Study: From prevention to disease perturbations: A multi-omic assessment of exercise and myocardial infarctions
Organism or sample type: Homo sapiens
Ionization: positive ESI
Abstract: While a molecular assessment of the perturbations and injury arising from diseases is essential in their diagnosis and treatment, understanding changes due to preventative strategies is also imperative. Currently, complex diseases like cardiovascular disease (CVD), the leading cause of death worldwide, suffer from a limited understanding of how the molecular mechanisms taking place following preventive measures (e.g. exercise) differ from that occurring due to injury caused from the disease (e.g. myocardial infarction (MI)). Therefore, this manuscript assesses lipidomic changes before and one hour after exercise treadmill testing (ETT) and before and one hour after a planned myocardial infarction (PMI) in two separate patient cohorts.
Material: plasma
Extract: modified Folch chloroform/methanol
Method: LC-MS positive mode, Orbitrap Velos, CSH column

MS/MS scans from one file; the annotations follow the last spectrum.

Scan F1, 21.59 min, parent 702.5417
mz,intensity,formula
95.085,4,
121.101,3,
135.117,3,
265.253,4,
266.284,9,C18H36N+
311.258,3,
313.274,27,C19H37O3+
339.289,100,C21H39O3+
364.261,16,C18H39NO4P+
390.277,4,
Scan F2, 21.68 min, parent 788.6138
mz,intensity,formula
184.073,100,C5H15NO4P+
Scan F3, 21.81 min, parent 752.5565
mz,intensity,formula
294.314,2,
361.274,28,C23H37O3+
392.283,100,
392.934,3,
611.497,3,
627.523,15,C40H69NO4+•
628.533,9,
734.575,14,
Scan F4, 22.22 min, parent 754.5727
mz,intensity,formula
93.070,4,
95.085,7,C7H11+
107.085,3,
109.101,4,C8H13+
121.101,4,
294.316,12,C20H40N+
337.274,3,
363.290,100,C23H39O3+
364.292,9,
392.293,19,C20H43NO4P+
Scan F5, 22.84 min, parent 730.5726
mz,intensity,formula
95.085,3,
97.101,3,
109.101,2,
121.101,3,
135.117,3,
247.242,2,
265.253,4,
294.315,10,C20H40N+
339.289,100,C21H39O3+
392.292,16,C20H43NO4P+
Scan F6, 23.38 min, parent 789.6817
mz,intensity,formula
124.999,3,
184.073,100,C5H15NO4P+
730.551,3,
Scan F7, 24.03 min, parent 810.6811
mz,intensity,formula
184.073,6,
252.269,20,C17H34N+
264.268,100,C18H34N+
265.272,5,
282.279,9,C18H36NO+
384.384,3,
618.619,3,
630.618,12,C42H80NO2+ (loss of C6H12O6)
632.634,7,C42H82NO2+ (loss of C6H10O6)
648.628,3,
Scan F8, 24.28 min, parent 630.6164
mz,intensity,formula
252.269,13,C17H34N+
264.269,100,C18H34N+
265.272,4,
282.279,22,C18H36NO+
612.609,3,
630.619,2,C42H80NO2+ (precursor)
Scan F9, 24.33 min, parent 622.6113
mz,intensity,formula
236.236,13,C16H30N+
264.268,35,C18H34N+
282.279,50,C18H36NO+
300.289,100,C18H38NO2+
320.255,5,
367.357,13,C24H47O2+
508.345,4,
544.195,6,
612.561,5,
622.607,14,C40H80NO3+ (precursor)
Scan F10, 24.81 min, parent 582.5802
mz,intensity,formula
270.279,1,
298.310,36,C19H40NO+
299.314,3,
311.294,28,C20H39O2+
312.298,3,
316.321,2,C19H42NO2+
339.326,1,
582.582,100,C37H76NO3+ (precursor)
Scan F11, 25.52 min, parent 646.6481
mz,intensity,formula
250.253,2,
252.269,13,C17H34N+
264.269,100,C18H34N+
265.272,7,
278.284,9,C19H36N+
282.279,21,C18H36NO+
292.300,9,C20H38N+
382.405,3,
Scan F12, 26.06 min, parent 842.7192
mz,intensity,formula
543.440,7,C35H59O4+
545.453,41,
547.433,15,
571.461,17,C36H61NO4+•
573.475,11,C36H63NO4+•
575.501,3,
599.503,29,C39H67O4+
601.474,3,
807.663,10,
825.667,100,
Scan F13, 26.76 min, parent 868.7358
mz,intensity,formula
95.085,9,C7H11+
109.101,9,C8H13+
123.117,6,C9H15+
211.205,7,C14H27O+
313.274,9,C19H37O3+
523.471,100,C33H63O4+
547.471,7,C35H63O4+
595.472,30,C39H63O4+
601.518,6,C39H69O4+
623.503,25,C41H67O4+
Scan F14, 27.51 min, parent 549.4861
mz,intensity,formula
95.085,58,C7H11+
97.101,24,C7H13+
109.101,40,C8H13+
111.117,14,C8H15+
121.101,27,C9H13+
123.117,23,C9H15+
135.117,28,C10H15+
137.132,14,C10H17+
265.253,13,C18H33O+
549.487,100,C35H65O4+ (precursor)
Scan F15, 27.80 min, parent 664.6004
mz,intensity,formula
369.340,100,C26H43N+•
552.431,7,
607.577,7,
608.400,43,
629.590,3,
646.591,4,
647.564,11,
Scan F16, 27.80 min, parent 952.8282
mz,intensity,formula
95.085,68,C7H11+
109.101,45,C8H13+
121.101,46,C9H13+
135.117,47,C10H15+
265.253,36,C18H33O+
315.268,41,C22H35O+
603.535,72,C39H71O4+
604.539,85,
653.550,51,C43H73O4+
654.554,100,
Scan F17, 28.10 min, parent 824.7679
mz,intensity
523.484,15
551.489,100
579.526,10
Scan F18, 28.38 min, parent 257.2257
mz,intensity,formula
95.085,3,C7H11+ (loss of C12H18)
109.101,4,C8H13+ (loss of C11H16)
121.101,4,C9H13+ (loss of C10H16)
135.117,7,C10H15+ (loss of C9H14)
147.117,10,C11H15+ (loss of C8H14)
149.132,6,C11H17+ (loss of C8H12)
161.132,11,C12H17+ (loss of C7H12)
175.148,9,C13H19+ (loss of C6H10)
201.164,5,C15H21+ (loss of C4H8)
257.226,100,C19H29+ (precursor)
Scan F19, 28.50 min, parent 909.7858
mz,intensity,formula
101.089,6,
603.535,10,C39H71O4+
604.539,3,
605.551,19,C39H73O4+
606.554,6,
625.517,12,C39H70NaO4+
626.521,4,
627.532,20,
628.536,6,
909.788,100,C57H106NaO6+ (precursor)
Scan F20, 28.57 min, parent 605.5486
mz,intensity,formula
95.085,61,C7H11+
97.101,31,C7H13+
109.101,45,C8H13+
111.117,18,C8H15+
121.101,27,C9H13+
123.117,23,C9H15+
135.117,28,C10H15+
149.133,14,C11H17+
265.253,24,C18H33O+
605.551,100,C39H73O4+ (precursor)
Scan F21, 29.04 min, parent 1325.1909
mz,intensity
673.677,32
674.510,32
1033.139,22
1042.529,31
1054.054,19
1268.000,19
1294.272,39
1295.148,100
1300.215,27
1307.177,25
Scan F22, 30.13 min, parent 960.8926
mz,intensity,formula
95.085,41,C7H11+
109.101,30,C8H13+
575.503,100,C37H67O4+
576.507,41,
603.535,28,C39H71O4+
661.613,41,C43H81O4+
663.628,95,C43H83O4+
664.632,47,
687.628,82,C45H83O4+
688.631,46,

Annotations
F1 (702.5417): Ion C39H77NO7P+, likely [M+H]+ of C39H76NO7P; structure open. Likely class: Glycerophospholipids.
F2 (788.6138): Lipid: PC 36:1 (C44H86NO8P, [M+H]+).
F3 (752.5565): The ion is C43H79NO7P+. Likely class: Glycerophospholipids.
F4 (754.5727): The ion is C43H81NO7P+. Likely class: Glycerophospholipids. Confidence 1.00.
F5 (730.5726): The ion is C41H81NO7P+. Likely class: Glycerophospholipids.
F6 (789.6817): Lipid SM 40:0;O2 (C45H93N2O6P, [M+H]+); chains and positions are not fixed. Confidence 0.90.
F7 (810.6811): [M+H]+ of HexCer 18:1;O2/24:1, C48H91NO8 (rule-based lipid annotation).
F8 (630.6164): Lipid: Cer 18:1;O2/24:1 (C42H81NO3, [M+H-H2O]+).
F9 (622.6113): Lipid: Cer 40:1;O2 (C40H79NO3, [M+H]+).
F10 (582.5802): The ion is C37H76NO3+.
F11 (646.6481): Head-group and chain ions give ceramide: Cer 18:1;O2/25:0, C43H85NO3, [M+H-H2O]+.
F12 (842.7192): [M+NH4]+ of TG 50:5, C53H92O6 (rule-based lipid annotation).
F13 (868.7358): triacylglycerol; TG 52:6; C55H94O6; [M+NH4]+. Only the total of carbons and double bonds is known.
F14 (549.4861): The ion is C35H65O4+. Likely class: Glycerolipids.
F15 (664.6004): The ion is C45H78NO2+. Likely class: Steroids and steroid derivatives. Another ion of the same compound would help confirm this. Confidence 0.91.
F16 (952.8282): [M+NH4]+ of TG 58:6, C61H106O6 (rule-based lipid annotation). Only the total of carbons and double bonds is known.
F17 (824.7679): The ion is C51H102NO6+. Likely class: Glycerolipids.
F18 (257.2257): The ion is C19H29+. Likely class: Steroids and steroid derivatives. Confidence 1.00.
F19 (909.7858): Ion C57H106NaO6+, likely [M+Na]+ of C57H106O6; structure open. Likely class: Glycerolipids.
F20 (605.5486): The ion is C39H73O4+. Likely class: Glycerolipids.
F21 (1325.1909): Not annotated.
F22 (960.8926): Lipid: TG 58:2 (C61H114O6, [M+NH4]+).
